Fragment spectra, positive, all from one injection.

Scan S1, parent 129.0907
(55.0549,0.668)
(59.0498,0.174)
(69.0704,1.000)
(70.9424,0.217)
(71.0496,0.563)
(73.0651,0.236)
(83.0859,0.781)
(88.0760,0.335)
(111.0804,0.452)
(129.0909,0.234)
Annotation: Likely formula C7H12O2 ([M+H]+, ion C7H13O2+). Estimated probability 0.91. Observed at 4 s.
Fragment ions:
  m/z 55.0549 C4H7+
  m/z 59.0498 C3H7O+
  m/z 69.0704 C5H9+
  m/z 71.0496 C4H7O+
  m/z 73.0651 C4H9O+
  m/z 83.0859 C6H11+
  m/z 111.0804 C7H11O+
  m/z 129.0909 C7H13O2+ (precursor)

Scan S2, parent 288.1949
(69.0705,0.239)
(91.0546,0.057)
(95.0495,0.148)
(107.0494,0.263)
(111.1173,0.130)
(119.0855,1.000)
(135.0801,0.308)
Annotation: Composition C18H26NO2+; not identified further. Class: Benzene and substituted derivatives. Estimated probability 1.00. Observed at 142 s.
Fragment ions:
  m/z 69.0705 C5H9+
  m/z 91.0546 C7H7+
  m/z 95.0495 C6H7O+
  m/z 107.0494 C7H7O+
  m/z 111.1173 C8H15+
  m/z 119.0855 C9H11+
  m/z 135.0801 C9H11O+

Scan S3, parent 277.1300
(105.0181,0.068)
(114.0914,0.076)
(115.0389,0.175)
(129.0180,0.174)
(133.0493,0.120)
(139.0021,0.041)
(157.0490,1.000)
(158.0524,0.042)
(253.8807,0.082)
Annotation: [M+H]+ of C12H20O7: Triethyl citrate, CCOC(=O)CC(O)(CC(=O)OCC)C(=O)OCC. Class: Carboxylic acids and derivatives. Estimated probability 0.93. Observed at 62 s.
Fragment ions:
  m/z 105.0181 C3H5O4+
  m/z 115.0389 C5H7O3+
  m/z 129.0180 C5H5O4+
  m/z 133.0493 C5H9O4+
  m/z 157.0490 C7H9O4+
Ranked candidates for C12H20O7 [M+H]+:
  Triethyl citrate, CCOC(=O)CC(O)(CC(=O)OCC)C(=O)OCC 93%
  not listed 7%

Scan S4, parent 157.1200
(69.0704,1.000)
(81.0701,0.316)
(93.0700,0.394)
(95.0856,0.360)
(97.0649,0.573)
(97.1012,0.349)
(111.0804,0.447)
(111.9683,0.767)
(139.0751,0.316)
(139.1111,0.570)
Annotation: Composition C9H17O2+; not identified further. Estimated probability 0.92. Observed at 111 s.
Fragment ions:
  m/z 69.0704 C5H9+
  m/z 81.0701 C6H9+
  m/z 93.0700 C7H9+
  m/z 95.0856 C7H11+
  m/z 97.0649 C6H9O+
  m/z 97.1012 C7H13+
  m/z 111.0804 C7H11O+
  m/z 139.1111 C9H15O+

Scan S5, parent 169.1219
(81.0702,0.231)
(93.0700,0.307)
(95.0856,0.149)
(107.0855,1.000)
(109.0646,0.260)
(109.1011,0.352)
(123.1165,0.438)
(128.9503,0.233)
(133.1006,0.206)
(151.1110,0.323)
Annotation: Likely formula C10H16O2 ([M+H]+, ion C10H17O2+). Estimated probability 0.95. Observed at 131 s.
Fragment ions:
  m/z 81.0702 C6H9+
  m/z 93.0700 C7H9+
  m/z 95.0856 C7H11+
  m/z 107.0855 C8H11+
  m/z 109.0646 C7H9O+
  m/z 109.1011 C8H13+
  m/z 123.1165 C9H15+
  m/z 133.1006 C10H13+
  m/z 151.1110 C10H15O+

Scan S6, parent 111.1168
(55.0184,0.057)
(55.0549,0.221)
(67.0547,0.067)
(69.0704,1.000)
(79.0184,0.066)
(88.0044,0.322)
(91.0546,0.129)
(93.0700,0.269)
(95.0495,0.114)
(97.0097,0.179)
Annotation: Composition C8H15+; not identified further. Estimated probability 1.00. Observed at 13 s.
Fragment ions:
  m/z 55.0549 C4H7+
  m/z 67.0547 C5H7+
  m/z 69.0704 C5H9+

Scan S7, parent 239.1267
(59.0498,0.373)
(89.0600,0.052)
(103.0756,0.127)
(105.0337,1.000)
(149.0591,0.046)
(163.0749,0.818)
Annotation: Likely formula C13H18O4 ([M+H]+, ion C13H19O4+). Estimated probability 0.98. Observed at 6 s.
Fragment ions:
  m/z 59.0498 C3H7O+
  m/z 89.0600 C4H9O2+
  m/z 103.0756 C5H11O2+
  m/z 105.0337 C7H5O+
  m/z 149.0591 C9H9O2+
  m/z 163.0749 C10H11O2+
Ranked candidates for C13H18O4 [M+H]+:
  2-[2-(2-methoxyethoxy)ethoxy]-1-phenylethanone, COCCOCCOCC(=O)c1ccccc1 14%
  1-(2-hydroxypropoxy)propan-2-yl benzoate, CC(O)COCC(C)OC(=O)c1ccccc1 9%
  not listed 77%

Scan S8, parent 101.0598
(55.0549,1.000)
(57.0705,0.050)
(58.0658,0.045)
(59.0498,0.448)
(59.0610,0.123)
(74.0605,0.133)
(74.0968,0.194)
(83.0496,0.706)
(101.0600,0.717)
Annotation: Composition C5H9O2+; not identified further. May be an in-source fragment. Estimated probability 1.00. Observed at 24 s.
Fragment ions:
  m/z 55.0549 C4H7+
  m/z 57.0705 C4H9+
  m/z 59.0498 C3H7O+
  m/z 83.0496 C5H7O+
  m/z 101.0600 C5H9O2+ (precursor)

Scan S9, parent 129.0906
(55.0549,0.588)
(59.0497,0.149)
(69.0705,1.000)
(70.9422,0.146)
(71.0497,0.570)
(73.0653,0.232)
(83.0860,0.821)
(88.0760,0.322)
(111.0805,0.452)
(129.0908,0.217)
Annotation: Likely formula C7H12O2 ([M+H]+, ion C7H13O2+). Estimated probability 0.91. Observed at 36 s.
Fragment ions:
  m/z 55.0549 C4H7+
  m/z 59.0497 C3H7O+
  m/z 69.0705 C5H9+
  m/z 71.0497 C4H7O+
  m/z 73.0653 C4H9O+
  m/z 83.0860 C6H11+
  m/z 111.0805 C7H11O+
  m/z 129.0908 C7H13O2+ (precursor)

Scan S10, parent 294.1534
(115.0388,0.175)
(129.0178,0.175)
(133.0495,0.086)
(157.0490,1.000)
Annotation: Putatively Triethyl citrate (C12H20O7, [M+NH4]+): CCOC(=O)CC(O)(CC(=O)OCC)C(=O)OCC. Belongs to Carboxylic acids and derivatives. Observed at 60 s.
Fragment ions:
  m/z 115.0388 C5H7O3+
  m/z 129.0178 C5H5O4+
  m/z 133.0495 C5H9O4+
  m/z 157.0490 C7H9O4+

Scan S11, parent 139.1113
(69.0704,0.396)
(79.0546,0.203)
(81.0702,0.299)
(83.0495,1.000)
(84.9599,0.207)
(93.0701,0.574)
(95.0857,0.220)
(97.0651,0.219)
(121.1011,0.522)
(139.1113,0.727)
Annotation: Composition C9H15O+; not identified further. Estimated probability 1.00. Observed at 24 s.
Fragment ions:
  m/z 69.0704 C5H9+
  m/z 79.0546 C6H7+
  m/z 81.0702 C6H9+
  m/z 83.0495 C5H7O+
  m/z 93.0701 C7H9+
  m/z 95.0857 C7H11+
  m/z 97.0651 C6H9O+
  m/z 121.1011 C9H13+
  m/z 139.1113 C9H15O+ (precursor)
Ranked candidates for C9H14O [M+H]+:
  2,4-Nonadienal, CCCCC=CC=CC=O 9%
  Isophorone, CC1=CC(=O)CC(C)(C)C1 9%
  CC(C)C1C=CC(=O)CC1 4%
  not listed 78%

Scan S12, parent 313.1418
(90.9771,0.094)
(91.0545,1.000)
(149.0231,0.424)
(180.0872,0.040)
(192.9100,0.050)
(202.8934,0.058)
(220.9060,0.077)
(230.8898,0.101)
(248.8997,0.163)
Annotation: [M+H]+ of C19H20O4: Benzyl butyl phthalate, CCCCOC(=O)c1ccccc1C(=O)OCc1ccccc1, or an isomer much like it. Class: Benzene and substituted derivatives. Estimated probability 0.97. Observed at 74 s.
Fragment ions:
  m/z 91.0545 C7H7+
  m/z 149.0231 C8H5O3+
Ranked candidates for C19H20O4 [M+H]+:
  Benzyl butyl phthalate, CCCCOC(=O)c1ccccc1C(=O)OCc1ccccc1 46%
  not listed 54%

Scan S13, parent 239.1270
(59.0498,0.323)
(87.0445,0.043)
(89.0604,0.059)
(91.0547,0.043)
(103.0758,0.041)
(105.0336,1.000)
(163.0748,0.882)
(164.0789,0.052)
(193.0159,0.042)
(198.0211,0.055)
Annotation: Likely formula C13H18O4 ([M+H]+, ion C13H19O4+). Estimated probability 0.98. Observed at 27 s.
Fragment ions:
  m/z 59.0498 C3H7O+
  m/z 87.0445 C4H7O2+
  m/z 89.0604 C4H9O2+
  m/z 91.0547 C7H7+
  m/z 103.0758 C5H11O2+
  m/z 105.0336 C7H5O+
  m/z 163.0748 C10H11O2+
Ranked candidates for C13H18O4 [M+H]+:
  2-[2-(2-methoxyethoxy)ethoxy]-1-phenylethanone, COCCOCCOCC(=O)c1ccccc1 14%
  1-(2-hydroxypropoxy)propan-2-yl benzoate, CC(O)COCC(C)OC(=O)c1ccccc1 9%
  not listed 77%

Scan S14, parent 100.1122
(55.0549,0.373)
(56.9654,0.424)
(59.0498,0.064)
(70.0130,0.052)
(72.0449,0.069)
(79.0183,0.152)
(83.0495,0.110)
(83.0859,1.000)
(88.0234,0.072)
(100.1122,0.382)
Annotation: Composition C6H14N+; not identified further. Estimated probability 0.99. Observed at 95 s.
Fragment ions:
  m/z 55.0549 C4H7+
  m/z 83.0859 C6H11+
  m/z 100.1122 C6H14N+ (precursor)

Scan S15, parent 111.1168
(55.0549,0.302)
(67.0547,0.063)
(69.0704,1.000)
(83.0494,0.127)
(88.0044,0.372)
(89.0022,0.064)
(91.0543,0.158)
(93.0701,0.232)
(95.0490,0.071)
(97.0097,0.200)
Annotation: Composition C8H15+; not identified further. Estimated probability 1.00. Observed at 45 s.
Fragment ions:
  m/z 55.0549 C4H7+
  m/z 67.0547 C5H7+
  m/z 69.0704 C5H9+

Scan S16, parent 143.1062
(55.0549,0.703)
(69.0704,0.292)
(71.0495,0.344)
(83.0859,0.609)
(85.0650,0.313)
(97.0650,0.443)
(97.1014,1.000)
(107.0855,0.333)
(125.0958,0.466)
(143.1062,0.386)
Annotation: Likely formula C8H14O2 ([M+H]+, ion C8H15O2+). Estimated probability 0.82. Observed at 149 s.
Fragment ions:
  m/z 55.0549 C4H7+
  m/z 69.0704 C5H9+
  m/z 71.0495 C4H7O+
  m/z 83.0859 C6H11+
  m/z 85.0650 C5H9O+
  m/z 97.0650 C6H9O+
  m/z 97.1014 C7H13+
  m/z 107.0855 C8H11+
  m/z 125.0958 C8H13O+
  m/z 143.1062 C8H15O2+ (precursor)

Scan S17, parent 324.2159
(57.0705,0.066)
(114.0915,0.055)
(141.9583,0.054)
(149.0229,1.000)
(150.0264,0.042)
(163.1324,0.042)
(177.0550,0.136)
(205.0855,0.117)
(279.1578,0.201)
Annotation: Likely formula C18H26O4 ([M+NH4]+, ion C18H30NO4+). Estimated probability 0.94. Observed at 21 s.
Fragment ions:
  m/z 57.0705 C4H9+
  m/z 149.0229 C8H5O3+
  m/z 163.1324 C8H19O3+
  m/z 177.0550 C10H9O3+
  m/z 279.1578 C16H23O4+

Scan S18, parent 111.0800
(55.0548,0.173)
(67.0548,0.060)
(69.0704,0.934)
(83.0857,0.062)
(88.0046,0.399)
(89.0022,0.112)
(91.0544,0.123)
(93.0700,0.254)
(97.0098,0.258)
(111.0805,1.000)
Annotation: Composition C7H11O+; not identified further. Estimated probability 0.99. Observed at 11 s.
Fragment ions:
  m/z 55.0548 C4H7+
  m/z 67.0548 C5H7+
  m/z 69.0704 C5H9+
  m/z 83.0857 C6H11+
  m/z 93.0700 C7H9+
  m/z 111.0805 C7H11O+ (precursor)

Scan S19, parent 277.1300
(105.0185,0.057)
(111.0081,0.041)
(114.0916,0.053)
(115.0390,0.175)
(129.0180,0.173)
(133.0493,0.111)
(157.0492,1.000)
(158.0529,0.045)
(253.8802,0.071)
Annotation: [M+H]+ of C12H20O7: Triethyl citrate, CCOC(=O)CC(O)(CC(=O)OCC)C(=O)OCC. Class: Carboxylic acids and derivatives. Estimated probability 0.93. Observed at 40 s.
Fragment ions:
  m/z 105.0185 C3H5O4+
  m/z 111.0081 C5H3O3+
  m/z 115.0390 C5H7O3+
  m/z 129.0180 C5H5O4+
  m/z 133.0493 C5H9O4+
  m/z 157.0492 C7H9O4+
Ranked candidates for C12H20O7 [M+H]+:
  Triethyl citrate, CCOC(=O)CC(O)(CC(=O)OCC)C(=O)OCC 93%
  not listed 7%

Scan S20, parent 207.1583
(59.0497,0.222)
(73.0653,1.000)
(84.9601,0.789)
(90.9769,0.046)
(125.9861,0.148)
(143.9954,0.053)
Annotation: Likely formula C10H22O4 ([M+H]+, ion C10H23O4+). Class: Organooxygen compounds. Estimated probability 0.93. Observed at 83 s.
Fragment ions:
  m/z 59.0497 C3H7O+
  m/z 73.0653 C4H9O+
Ranked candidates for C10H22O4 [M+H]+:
  COCC(C)OCC(C)OCC(C)O 29%
  2-[2-(2-methoxypropoxy)propoxy]propan-1-ol, COC(C)COC(C)COC(C)CO 11%
  2-[1-(1-methoxypropan-2-yloxy)propan-2-yloxy]propan-1-ol, COCC(C)OCC(C)OC(C)CO 4%
  1-[1-(2-methoxypropoxy)propan-2-yloxy]propan-2-ol, COC(C)COCC(C)OCC(C)O 4%
  not listed 52%

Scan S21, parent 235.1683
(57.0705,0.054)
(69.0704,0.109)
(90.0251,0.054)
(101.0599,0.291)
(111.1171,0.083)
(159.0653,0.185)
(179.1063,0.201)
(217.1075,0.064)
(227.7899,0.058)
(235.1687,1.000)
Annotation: Likely formula C15H22O2 ([M+H]+, ion C15H23O2+). Estimated probability 0.95. Observed at 144 s.
Fragment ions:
  m/z 57.0705 C4H9+
  m/z 69.0704 C5H9+
  m/z 101.0599 C5H9O2+
  m/z 111.1171 C8H15+
  m/z 179.1063 C11H15O2+
  m/z 235.1687 C15H23O2+ (precursor)
Ranked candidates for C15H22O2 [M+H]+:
  3,5-Ditert-butyl-4-hydroxybenzaldehyde, CC(C)(C)c1cc(C=O)cc(C(C)(C)C)c1O 34%
  not listed 66%

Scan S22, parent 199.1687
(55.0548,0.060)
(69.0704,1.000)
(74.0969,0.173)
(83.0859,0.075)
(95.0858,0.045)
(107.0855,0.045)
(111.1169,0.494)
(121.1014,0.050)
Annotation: Composition C12H23O2+; not identified further. Estimated probability 1.00. Observed at 126 s.
Fragment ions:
  m/z 55.0548 C4H7+
  m/z 69.0704 C5H9+
  m/z 83.0859 C6H11+
  m/z 95.0858 C7H11+
  m/z 107.0855 C8H11+
  m/z 111.1169 C8H15+
  m/z 121.1014 C9H13+

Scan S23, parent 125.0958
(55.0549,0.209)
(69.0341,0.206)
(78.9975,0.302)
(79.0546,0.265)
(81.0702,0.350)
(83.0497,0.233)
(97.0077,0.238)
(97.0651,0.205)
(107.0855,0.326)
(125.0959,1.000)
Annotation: Composition C8H13O+; not identified further. Estimated probability 1.00. Observed at 143 s.
Fragment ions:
  m/z 55.0549 C4H7+
  m/z 69.0341 C4H5O+
  m/z 79.0546 C6H7+
  m/z 81.0702 C6H9+
  m/z 83.0497 C5H7O+
  m/z 97.0651 C6H9O+
  m/z 107.0855 C8H11+
  m/z 125.0959 C8H13O+ (precursor)

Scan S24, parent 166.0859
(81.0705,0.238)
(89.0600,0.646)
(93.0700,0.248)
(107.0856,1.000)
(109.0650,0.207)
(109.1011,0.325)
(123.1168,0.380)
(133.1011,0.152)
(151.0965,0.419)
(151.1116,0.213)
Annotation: Composition C9H12NO2+; not identified further. Estimated probability 0.99. Observed at 125 s.
Fragment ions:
  m/z 81.0705 C6H9+
  m/z 93.0700 C7H9+
  m/z 107.0856 C8H11+
  m/z 109.0650 C7H9O+

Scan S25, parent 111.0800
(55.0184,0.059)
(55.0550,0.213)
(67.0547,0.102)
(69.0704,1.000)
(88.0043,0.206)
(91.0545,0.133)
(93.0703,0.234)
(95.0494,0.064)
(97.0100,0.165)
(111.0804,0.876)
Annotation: Composition C7H11O+; not identified further. Estimated probability 0.99. Observed at 55 s.
Fragment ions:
  m/z 55.0184 C3H3O+
  m/z 55.0550 C4H7+
  m/z 67.0547 C5H7+
  m/z 69.0704 C5H9+
  m/z 93.0703 C7H9+
  m/z 95.0494 C6H7O+
  m/z 111.0804 C7H11O+ (precursor)

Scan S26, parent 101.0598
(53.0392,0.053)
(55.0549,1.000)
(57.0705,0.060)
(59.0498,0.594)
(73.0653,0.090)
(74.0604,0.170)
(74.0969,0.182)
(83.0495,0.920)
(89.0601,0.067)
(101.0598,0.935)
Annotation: Composition C5H9O2+; not identified further. May be an in-source fragment. Estimated probability 1.00. Observed at 56 s.
Fragment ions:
  m/z 53.0392 C4H5+
  m/z 55.0549 C4H7+
  m/z 57.0705 C4H9+
  m/z 59.0498 C3H7O+
  m/z 73.0653 C4H9O+
  m/z 83.0495 C5H7O+
  m/z 101.0598 C5H9O2+ (precursor)

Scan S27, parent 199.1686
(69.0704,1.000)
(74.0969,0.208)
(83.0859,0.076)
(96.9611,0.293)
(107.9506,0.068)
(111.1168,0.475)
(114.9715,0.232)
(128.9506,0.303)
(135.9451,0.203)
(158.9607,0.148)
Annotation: Likely formula C12H22O2 ([M+H]+, ion C12H23O2+). Estimated probability 0.94. Observed at 45 s.
Fragment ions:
  m/z 69.0704 C5H9+
  m/z 83.0859 C6H11+
  m/z 111.1168 C8H15+

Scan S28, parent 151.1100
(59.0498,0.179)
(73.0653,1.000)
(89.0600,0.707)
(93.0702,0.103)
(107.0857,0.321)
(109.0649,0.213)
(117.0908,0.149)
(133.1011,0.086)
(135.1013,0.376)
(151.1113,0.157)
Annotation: Composition C10H15O+; not identified further. Estimated probability 0.92. Observed at 42 s.
Fragment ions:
  m/z 59.0498 C3H7O+
  m/z 73.0653 C4H9O+
  m/z 93.0702 C7H9+
  m/z 107.0857 C8H11+
  m/z 109.0649 C7H9O+
  m/z 133.1011 C10H13+
  m/z 151.1113 C10H15O+ (precursor)

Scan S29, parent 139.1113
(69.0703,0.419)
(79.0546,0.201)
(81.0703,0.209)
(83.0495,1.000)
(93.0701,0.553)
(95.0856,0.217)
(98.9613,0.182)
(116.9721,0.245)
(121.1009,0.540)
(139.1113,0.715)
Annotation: Composition C9H15O+; not identified further. Estimated probability 1.00. Observed at 2 s.
Fragment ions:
  m/z 69.0703 C5H9+
  m/z 79.0546 C6H7+
  m/z 81.0703 C6H9+
  m/z 83.0495 C5H7O+
  m/z 93.0701 C7H9+
  m/z 95.0856 C7H11+
  m/z 121.1009 C9H13+
  m/z 139.1113 C9H15O+ (precursor)
Ranked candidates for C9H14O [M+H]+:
  2,4-Nonadienal, CCCCC=CC=CC=O 9%
  Isophorone, CC1=CC(=O)CC(C)(C)C1 9%
  CC(C)C1C=CC(=O)CC1 4%
  not listed 78%

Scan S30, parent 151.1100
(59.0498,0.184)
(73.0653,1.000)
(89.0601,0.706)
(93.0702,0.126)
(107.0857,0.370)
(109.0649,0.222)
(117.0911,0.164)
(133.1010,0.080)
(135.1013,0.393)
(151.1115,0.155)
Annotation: Composition C10H15O+; not identified further. Estimated probability 0.92. Observed at 9 s.
Fragment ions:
  m/z 59.0498 C3H7O+
  m/z 73.0653 C4H9O+
  m/z 93.0702 C7H9+
  m/z 107.0857 C8H11+
  m/z 109.0649 C7H9O+
  m/z 133.1010 C10H13+
  m/z 151.1115 C10H15O+ (precursor)

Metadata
Listed for the study as a whole: Bacteria, Fungi
MS platform: Q Exactive Plus
Study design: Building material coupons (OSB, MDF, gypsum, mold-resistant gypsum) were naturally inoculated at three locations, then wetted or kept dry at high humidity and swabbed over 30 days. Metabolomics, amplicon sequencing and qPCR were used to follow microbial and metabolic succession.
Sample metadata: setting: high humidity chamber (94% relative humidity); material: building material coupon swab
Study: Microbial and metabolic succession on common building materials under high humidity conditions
